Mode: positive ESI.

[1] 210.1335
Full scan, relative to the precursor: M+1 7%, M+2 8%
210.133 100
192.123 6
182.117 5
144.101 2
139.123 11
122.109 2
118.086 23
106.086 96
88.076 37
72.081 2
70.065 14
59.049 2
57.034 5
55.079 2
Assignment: Ion formula C8H20NO5+; adduct and structure open. Class: Organonitrogen compounds. Confidence 1.00. It comes off at 4.1 min. Collision energy 40.
Peak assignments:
m/z 57.034 C3H5O+
m/z 70.065 C4H8N+
m/z 88.076 C4H10NO+
m/z 106.086 C4H12NO2+
m/z 118.086 C5H12NO2+ (loss of C3H8O3)
m/z 192.123 C8H18NO4+ (loss of H2O)
m/z 210.133 C8H20NO5+ (precursor)

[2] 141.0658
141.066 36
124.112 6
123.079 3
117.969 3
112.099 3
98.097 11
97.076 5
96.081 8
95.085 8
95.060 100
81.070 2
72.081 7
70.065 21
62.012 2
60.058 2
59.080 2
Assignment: C6H9N2O2+; most likely C6H8N2O2 as [M+H]+. No structure assigned. Confidence 1.00. It comes off at 4.2 min. Collision energy 40.
Peak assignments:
m/z 70.065 C4H8N+ (loss of C2HNO2)
m/z 95.060 C5H7N2+ (loss of CH2O2)
m/z 97.076 C5H9N2+ (loss of CO2)
m/z 141.066 C6H9N2O2+ (precursor)

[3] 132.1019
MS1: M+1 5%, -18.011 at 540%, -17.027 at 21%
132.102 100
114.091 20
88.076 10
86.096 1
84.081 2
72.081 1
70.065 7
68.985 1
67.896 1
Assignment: Formula C6H13NO2, ion [M+H]+. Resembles 4-(2-Hydroxyethyl)morpholine (OCCN1CCOCC1) but not peak for peak; possibly an isomer. It comes off at 4.1 min. Collision energy 40.
Peak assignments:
m/z 70.065 C4H8N+ (loss of C2H6O2)
m/z 84.081 C5H10N+ (loss of CH4O2)
m/z 86.096 C5H12N+ (loss of CH2O2)
m/z 88.076 C4H10NO+ (loss of C2H4O)
m/z 114.091 C6H12NO+ (loss of H2O)
m/z 132.102 C6H14NO2+ (precursor)

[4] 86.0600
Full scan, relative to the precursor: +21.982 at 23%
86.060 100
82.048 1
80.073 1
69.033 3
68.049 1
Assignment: Ion formula C4H8NO+; adduct and structure open. Possibly formed in the source. Confidence 1.00. It comes off at 4.1 min. Collision energy 40.
Peak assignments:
m/z 68.049 C4H6N+ (loss of H2O)
m/z 69.033 C4H5O+ (loss of NH3)
m/z 86.060 C4H8NO+ (precursor)

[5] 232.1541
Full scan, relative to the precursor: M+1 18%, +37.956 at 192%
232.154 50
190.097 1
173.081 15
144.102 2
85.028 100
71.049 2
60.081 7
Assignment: Lipid CAR 4:0 (C11H22NO4, [M]+), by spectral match. The spectrum gives chain length, not branching or attachment site. Class: acylcarnitine. It comes off at 4.1 min. Collision energy 40.
Peak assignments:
m/z 60.081 C3H10N+
m/z 71.049 C4H7O+
m/z 85.028 C4H5O2+
m/z 144.102 C7H14NO2+ (loss of C4H8O2)
m/z 173.081 C8H13O4+ (loss of C3H9N)
m/z 232.154 C11H22NO4+ (precursor)

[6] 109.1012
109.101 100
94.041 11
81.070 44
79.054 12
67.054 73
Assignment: Ion formula C8H13+; adduct and structure open. Possibly formed in the source. Confidence 1.00. It comes off at 4.2 min. Collision energy 40.
Peak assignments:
m/z 67.054 C5H7+ (loss of C3H6)
m/z 79.054 C6H7+ (loss of C2H6)
m/z 81.070 C6H9+ (loss of C2H4)
m/z 109.101 C8H13+ (precursor)

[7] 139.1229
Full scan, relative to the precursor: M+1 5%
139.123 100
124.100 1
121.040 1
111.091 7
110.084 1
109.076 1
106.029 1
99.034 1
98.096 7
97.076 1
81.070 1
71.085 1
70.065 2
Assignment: Ion formula C8H15N2+; adduct and structure open. Confidence 1.00. It comes off at 4.1 min. Collision energy 40.
Peak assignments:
m/z 70.065 C4H8N+ (loss of C4H7N)
m/z 71.085 C5H11+ (loss of C3H4N2)
m/z 81.070 C6H9+ (loss of C2H6N2)
m/z 97.076 C5H9N2+ (loss of C3H6)
m/z 98.096 C6H12N+ (loss of C2H3N)
m/z 109.076 C6H9N2+ (loss of C2H6)
m/z 111.091 C6H11N2+ (loss of C2H4)
m/z 139.123 C8H15N2+ (precursor)

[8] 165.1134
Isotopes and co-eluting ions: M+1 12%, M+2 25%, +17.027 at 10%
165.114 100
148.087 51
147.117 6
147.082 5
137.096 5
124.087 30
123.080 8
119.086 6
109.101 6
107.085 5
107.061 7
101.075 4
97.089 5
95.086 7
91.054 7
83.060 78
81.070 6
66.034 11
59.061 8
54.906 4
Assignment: Ion formula C8H13N4+; adduct and structure open. Confidence 1.00. It comes off at 4.2 min. Collision energy 40.
Peak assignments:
m/z 59.061 C2H7N2+
m/z 66.034 C4H4N+ (loss of C4H9N3)
m/z 81.070 C6H9+ (loss of C2H4N4)
m/z 83.060 C4H7N2+ (loss of C4H6N2)
m/z 107.061 C6H7N2+ (loss of C2H6N2)
m/z 124.087 C6H10N3+ (loss of C2H3N)
m/z 148.087 C8H10N3+ (loss of NH3)
m/z 165.114 C8H13N4+ (precursor)

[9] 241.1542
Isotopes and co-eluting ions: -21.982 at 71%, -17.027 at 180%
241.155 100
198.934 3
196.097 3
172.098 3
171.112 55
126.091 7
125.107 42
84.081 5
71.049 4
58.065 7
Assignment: Tentative composition C12H21N2O3+. Confidence 0.78. It comes off at 4.2 min. Collision energy 40.
Peak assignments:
m/z 58.065 C3H8N+
m/z 71.049 C4H7O+
m/z 84.081 C5H10N+
m/z 125.107 C7H13N2+
m/z 126.091 C7H12NO+
m/z 171.112 C8H15N2O2+ (loss of C4H6O)
m/z 172.098 C8H14NO3+ (loss of C4H7N)
m/z 196.097 C10H14NO3+ (loss of C2H7N)
m/z 241.155 C12H21N2O3+ (precursor)

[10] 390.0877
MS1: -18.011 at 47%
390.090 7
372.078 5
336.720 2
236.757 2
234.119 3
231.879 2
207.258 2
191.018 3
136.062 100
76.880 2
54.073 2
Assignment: No annotation. It comes off at 4.1 min. Collision energy 40.

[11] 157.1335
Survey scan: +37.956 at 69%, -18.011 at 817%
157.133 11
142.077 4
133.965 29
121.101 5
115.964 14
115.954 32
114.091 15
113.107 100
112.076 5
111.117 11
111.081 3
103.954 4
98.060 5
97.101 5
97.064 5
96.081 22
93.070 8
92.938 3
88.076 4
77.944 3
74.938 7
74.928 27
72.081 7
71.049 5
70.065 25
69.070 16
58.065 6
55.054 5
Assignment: Ion formula C8H17N2O+; adduct and structure open. Confidence 0.95. It comes off at 4.2 min. Collision energy 40.
Peak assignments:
m/z 55.054 C4H7+
m/z 58.065 C3H8N+ (loss of C5H9NO)
m/z 69.070 C5H9+ (loss of C3H8N2O)
m/z 70.065 C4H8N+ (loss of C4H9NO)
m/z 71.049 C4H7O+ (loss of C4H10N2)
m/z 72.081 C4H10N+ (loss of C4H7NO)
m/z 88.076 C4H10NO+ (loss of C4H7N)
m/z 93.070 C7H9+ (loss of CH8N2O)
m/z 96.081 C6H10N+ (loss of C2H7NO)
m/z 97.064 C6H9O+ (loss of C2H8N2)
m/z 97.101 C7H13+ (loss of CH4N2O)
m/z 98.060 C5H8NO+ (loss of C3H9N)
m/z 112.076 C6H10NO+ (loss of C2H7N)
m/z 113.107 C6H13N2+ (loss of C2H4O)
m/z 114.091 C6H12NO+ (loss of C2H5N)
m/z 157.133 C8H17N2O+ (precursor)

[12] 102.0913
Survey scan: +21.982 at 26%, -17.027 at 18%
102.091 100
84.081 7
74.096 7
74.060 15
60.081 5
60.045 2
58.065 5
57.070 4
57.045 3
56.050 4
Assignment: Ion formula C5H12NO+; adduct and structure open. Class: Carboxylic acids and derivatives. Confidence 1.00. It comes off at 4.2 min. Collision energy 40.
Peak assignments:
m/z 56.050 C3H6N+ (loss of C2H6O)
m/z 57.070 C4H9+ (loss of CH3NO)
m/z 58.065 C3H8N+ (loss of C2H4O)
m/z 60.045 C2H6NO+ (loss of C3H6)
m/z 60.081 C3H10N+ (loss of C2H2O)
m/z 74.060 C3H8NO+ (loss of C2H4)
m/z 74.096 C4H12N+ (loss of CO)
m/z 84.081 C5H10N+ (loss of H2O)
m/z 102.091 C5H12NO+ (precursor)

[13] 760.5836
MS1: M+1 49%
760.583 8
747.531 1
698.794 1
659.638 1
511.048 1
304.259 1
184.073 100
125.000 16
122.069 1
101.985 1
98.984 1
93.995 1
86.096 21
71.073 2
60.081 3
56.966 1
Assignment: Level 3: PC 34:1 | C42H82NO8P | [M+H]+. Only the total of carbons and double bonds is known. It comes off at 4.1 min. Collision energy 40.
Peak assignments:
m/z 86.096 C5H12N+
m/z 125.000 C2H6O4P+
m/z 184.073 C5H15NO4P+
m/z 760.583 C42H83NO8P+ (precursor)

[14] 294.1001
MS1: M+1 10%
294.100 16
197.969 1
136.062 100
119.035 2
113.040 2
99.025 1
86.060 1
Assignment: No annotation. It comes off at 4.1 min. Collision energy 40.

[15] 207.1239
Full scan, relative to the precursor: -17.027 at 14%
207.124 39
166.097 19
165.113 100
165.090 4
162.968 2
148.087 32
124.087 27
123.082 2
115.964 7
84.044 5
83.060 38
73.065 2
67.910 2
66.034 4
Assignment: Ion formula C10H15N4O+; adduct and structure open. Confidence 0.95. It comes off at 4.1 min. Collision energy 40.
Peak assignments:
m/z 83.060 C4H7N2+
m/z 84.044 C4H6NO+
m/z 124.087 C6H10N3+ (loss of C4H5NO)
m/z 148.087 C8H10N3+ (loss of C2H5NO)
m/z 165.113 C8H13N4+ (loss of C2H2O)
m/z 166.097 C8H12N3O+ (loss of C2H3N)
m/z 207.124 C10H15N4O+ (precursor)

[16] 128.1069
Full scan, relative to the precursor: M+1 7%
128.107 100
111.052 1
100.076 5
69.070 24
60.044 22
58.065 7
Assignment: Ion formula C7H14NO+; adduct and structure open. Confidence 1.00. It comes off at 4.2 min. Collision energy 40.
Peak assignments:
m/z 58.065 C3H8N+ (loss of C4H6O)
m/z 60.044 C2H6NO+ (loss of C5H8)
m/z 69.070 C5H9+ (loss of C2H5NO)
m/z 100.076 C5H10NO+ (loss of C2H4)
m/z 128.107 C7H14NO+ (precursor)

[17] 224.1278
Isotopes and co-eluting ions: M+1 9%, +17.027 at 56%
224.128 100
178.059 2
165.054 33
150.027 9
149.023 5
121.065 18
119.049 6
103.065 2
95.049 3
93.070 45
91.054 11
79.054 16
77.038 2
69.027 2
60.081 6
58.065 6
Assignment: Ion formula C12H18NO3+; adduct and structure open. Confidence 1.00. It comes off at 4.2 min. Collision energy 40.
Peak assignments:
m/z 58.065 C3H8N+
m/z 60.081 C3H10N+
m/z 79.054 C6H7+
m/z 91.054 C7H7+
m/z 93.070 C7H9+
m/z 95.049 C6H7O+
m/z 119.049 C8H7O+
m/z 121.065 C8H9O+
m/z 165.054 C9H9O3+ (loss of C3H9N)
m/z 224.128 C12H18NO3+ (precursor)
Chance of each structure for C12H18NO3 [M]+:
tyrosine betaine, C[N+](C)(C)C(Cc1ccc(O)cc1)C(=O)O: 0.10
C[N+](C)(C)CC(OC(=O)O)c1ccccc1 (in silico): 0.05
none of these: 0.85

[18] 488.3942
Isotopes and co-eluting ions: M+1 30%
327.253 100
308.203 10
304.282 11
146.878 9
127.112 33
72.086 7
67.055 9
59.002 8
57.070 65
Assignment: Tentative composition C27H54NO6+. It comes off at 4.2 min. Collision energy 40.
Peak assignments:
m/z 57.070 C4H9+
m/z 67.055 C5H7+
m/z 127.112 C8H15O+
m/z 327.253 C19H35O4+

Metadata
MS platform: Thermo Q Exactive HF-X Orbitrap
Sample metadata: run type: pooled QC; method: data-dependent MS/MS, positive mode; chromatography: HILIC; SeQuant ZIC- pHILIC (150 x 2.1mm,5um); material: Brain
Project: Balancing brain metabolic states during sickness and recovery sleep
